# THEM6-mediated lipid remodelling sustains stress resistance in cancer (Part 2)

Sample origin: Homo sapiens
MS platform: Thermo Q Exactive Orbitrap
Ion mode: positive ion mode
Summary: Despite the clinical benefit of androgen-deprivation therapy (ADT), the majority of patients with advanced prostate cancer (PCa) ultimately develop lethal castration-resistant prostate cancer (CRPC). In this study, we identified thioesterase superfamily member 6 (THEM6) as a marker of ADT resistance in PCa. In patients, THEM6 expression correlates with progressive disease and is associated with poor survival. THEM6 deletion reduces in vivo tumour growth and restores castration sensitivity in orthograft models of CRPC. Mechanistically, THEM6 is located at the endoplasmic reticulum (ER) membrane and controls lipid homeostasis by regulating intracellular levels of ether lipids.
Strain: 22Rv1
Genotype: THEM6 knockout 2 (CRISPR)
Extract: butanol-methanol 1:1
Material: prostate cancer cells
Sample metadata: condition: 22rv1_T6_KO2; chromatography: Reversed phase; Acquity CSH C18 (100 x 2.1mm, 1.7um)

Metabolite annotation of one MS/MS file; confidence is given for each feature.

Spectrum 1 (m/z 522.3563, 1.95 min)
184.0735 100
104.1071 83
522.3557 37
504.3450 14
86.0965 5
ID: LPC 18:1, C26H52NO7P, [M+H]+; lysophosphatidylcholine by its class-specific fragments.

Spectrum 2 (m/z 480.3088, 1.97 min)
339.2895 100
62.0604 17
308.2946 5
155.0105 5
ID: lysophosphatidylethanolamine; LPE 18:1; C23H46NO7P; [M+H]+.

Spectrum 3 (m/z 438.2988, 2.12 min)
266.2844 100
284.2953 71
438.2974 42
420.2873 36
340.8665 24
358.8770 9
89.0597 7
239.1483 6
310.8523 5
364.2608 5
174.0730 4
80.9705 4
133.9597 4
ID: [M+H]+ of LPE O-16:1, C21H44NO6P. Confidence 0.90.

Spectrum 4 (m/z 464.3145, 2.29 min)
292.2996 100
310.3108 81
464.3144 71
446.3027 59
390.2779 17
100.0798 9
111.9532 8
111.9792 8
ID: [M+H]+ of LPE O-18:2, C23H46NO6P. Confidence 0.95.

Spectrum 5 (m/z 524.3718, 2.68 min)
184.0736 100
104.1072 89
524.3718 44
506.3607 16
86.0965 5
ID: lysophosphatidylcholine; LPC 18:0; C26H54NO7P; [M+H]+.

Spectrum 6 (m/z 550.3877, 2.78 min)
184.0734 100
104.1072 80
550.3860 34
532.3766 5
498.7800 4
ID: [M+H]+ of LPC 20:1, C28H56NO7P (rule-based lipid annotation). The chain is known only by its carbons and double bonds.

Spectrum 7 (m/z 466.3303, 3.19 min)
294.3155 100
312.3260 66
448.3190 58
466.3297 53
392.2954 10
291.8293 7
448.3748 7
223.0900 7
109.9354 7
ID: C23H49NO6P+; most likely C23H48NO6P as [M+H]+. No structure assigned. Likely class: Glycerophospholipids. Confidence 0.97.

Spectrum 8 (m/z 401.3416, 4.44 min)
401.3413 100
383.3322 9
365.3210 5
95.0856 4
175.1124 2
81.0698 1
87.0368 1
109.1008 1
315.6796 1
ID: The ion is C27H45O2+. Likely class: Steroids and steroid derivatives. Confidence 1.00.

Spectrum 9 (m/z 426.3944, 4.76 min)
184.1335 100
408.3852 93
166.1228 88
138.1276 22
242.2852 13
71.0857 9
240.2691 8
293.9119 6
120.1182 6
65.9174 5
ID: C26H52NO3+; most likely C26H51NO3 as [M+H]+. No structure assigned. Likely class: Fatty Acyls. Confidence 0.91.
Ranked candidates for C26H51NO3 [M+H]+: 0.20 CCCCCCCCCCCCCCCCNC(=O)CCCCCCCCC(=O)O (in silico); 0.80 not listed

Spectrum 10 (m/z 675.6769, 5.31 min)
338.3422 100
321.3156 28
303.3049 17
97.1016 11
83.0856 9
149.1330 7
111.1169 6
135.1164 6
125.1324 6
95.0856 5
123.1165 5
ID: The ion is C44H87N2O2+. Likely class: Fatty Acyls. Confidence 0.99.

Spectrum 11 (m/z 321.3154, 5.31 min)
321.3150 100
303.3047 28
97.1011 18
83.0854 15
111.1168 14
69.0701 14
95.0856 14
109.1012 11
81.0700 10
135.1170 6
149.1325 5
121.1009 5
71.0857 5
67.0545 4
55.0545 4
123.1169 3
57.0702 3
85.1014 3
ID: The ion is C22H41O+. Confidence 1.00.

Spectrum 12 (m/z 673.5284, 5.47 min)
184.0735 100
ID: Level 3: SM 32:2;O2 | C37H73N2O6P | [M+H]+. Only the total of carbons and double bonds is known.

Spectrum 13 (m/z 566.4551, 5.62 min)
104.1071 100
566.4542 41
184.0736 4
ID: The ion is C30H65NO6P+. Likely class: Glycerophospholipids. Confidence 0.99.

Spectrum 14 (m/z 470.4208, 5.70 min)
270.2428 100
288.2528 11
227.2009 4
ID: C28H56NO4+; most likely C28H55NO4 as [M+H]+. No structure assigned. Likely class: Fatty Acyls. Confidence 0.98.
Ranked candidates for C28H55NO4 [M+H]+: 0.43 2-[dodecanoyl(2-hydroxyethyl)amino]ethyl dodecanoate, CCCCCCCCCCCC(=O)OCCN(CCO)C(=O)CCCCCCCCCCC; 0.08 2-(2-dodecanoyloxyethylamino)ethyl dodecanoate, CCCCCCCCCCCC(=O)OCCNCCOC(=O)CCCCCCCCCCC; 0.49 not listed

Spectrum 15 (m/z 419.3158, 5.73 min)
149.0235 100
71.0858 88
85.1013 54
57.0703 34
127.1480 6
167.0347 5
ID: Level 4: C26H43O4+.

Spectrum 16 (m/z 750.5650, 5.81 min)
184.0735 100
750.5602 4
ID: The ion is C40H81NO9P+. Likely class: Glycerophospholipids. Confidence 0.97.
Ranked candidates for C40H81NO9P [M]+: 0.22 CCCCCCCCCCCCCCCC(=O)OC(C(=O)CCCCCCCCCCCCCCC)C(COP(=O)(O)OCC[N+](C)(C)C)OO; 0.78 not listed

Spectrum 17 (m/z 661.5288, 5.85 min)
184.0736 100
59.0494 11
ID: SM 31:1;O2, C36H73N2O6P, [M+H]+; sphingomyelin by its class-specific fragments. Only the total of carbons and double bonds is known.

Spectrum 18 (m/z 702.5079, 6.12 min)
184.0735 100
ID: Lipid: PC 30:2 (C38H72NO8P, [M+H]+). Sum composition; the individual chains are not resolved.

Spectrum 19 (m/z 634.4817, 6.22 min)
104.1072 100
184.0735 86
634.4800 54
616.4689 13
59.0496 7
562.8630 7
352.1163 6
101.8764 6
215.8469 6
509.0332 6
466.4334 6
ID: C34H69NO7P+; most likely C34H68NO7P as [M+H]+. No structure assigned. Likely class: Glycerophospholipids. Confidence 0.98.

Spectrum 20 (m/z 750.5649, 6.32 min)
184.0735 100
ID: The ion is C40H81NO9P+. Likely class: Glycerophospholipids. Confidence 0.90.
Ranked candidates for C40H81NO9P [M]+: 0.16 CCCCCCCCCCCCCCCC(=O)OC(C(=O)CCCCCCCCCCCCCCC)C(COP(=O)(O)OCC[N+](C)(C)C)OO; 0.84 not listed

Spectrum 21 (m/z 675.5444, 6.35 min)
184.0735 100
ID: C37H76N2O6P+; most likely C37H75N2O6P as [M+H]+. No structure assigned. Confidence 0.95.

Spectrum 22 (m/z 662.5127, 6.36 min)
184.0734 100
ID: Level 3: PC O-28:1 | C36H72NO7P | [M+H]+. Only the total of carbons and double bonds is known.

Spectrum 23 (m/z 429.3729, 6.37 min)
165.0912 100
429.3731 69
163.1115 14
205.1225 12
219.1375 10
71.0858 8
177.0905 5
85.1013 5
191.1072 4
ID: The ion is C29H49O2+. Confidence 0.98.

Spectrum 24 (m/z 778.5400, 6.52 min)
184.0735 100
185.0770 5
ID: phosphatidylcholine; PC 36:6; C44H76NO8P; [M+H]+.

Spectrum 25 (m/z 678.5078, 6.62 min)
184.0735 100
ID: C36H73NO8P+; most likely C36H72NO8P as [M+H]+. No structure assigned. Likely class: Glycerophospholipids. Confidence 1.00.

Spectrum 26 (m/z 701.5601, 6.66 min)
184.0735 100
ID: [M+H]+ of SM 34:2;O2, C39H77N2O6P. Confidence 0.99.

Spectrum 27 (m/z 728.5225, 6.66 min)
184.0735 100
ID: [M+H]+ of PC 32:3, C40H74NO8P. Confidence 0.97.

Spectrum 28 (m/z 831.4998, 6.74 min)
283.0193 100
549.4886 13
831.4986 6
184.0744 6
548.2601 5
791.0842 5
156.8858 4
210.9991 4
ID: C41H77NaO13P+; most likely C41H77O13P as [M+Na]+. No structure assigned. Likely class: Glycerophospholipids. Confidence 0.98.

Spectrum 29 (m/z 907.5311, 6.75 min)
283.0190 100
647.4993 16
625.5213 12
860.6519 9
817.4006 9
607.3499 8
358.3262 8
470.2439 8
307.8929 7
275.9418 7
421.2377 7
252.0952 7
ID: C47H81NaO13P+; most likely C47H81O13P as [M+Na]+. No structure assigned. Confidence 0.93.
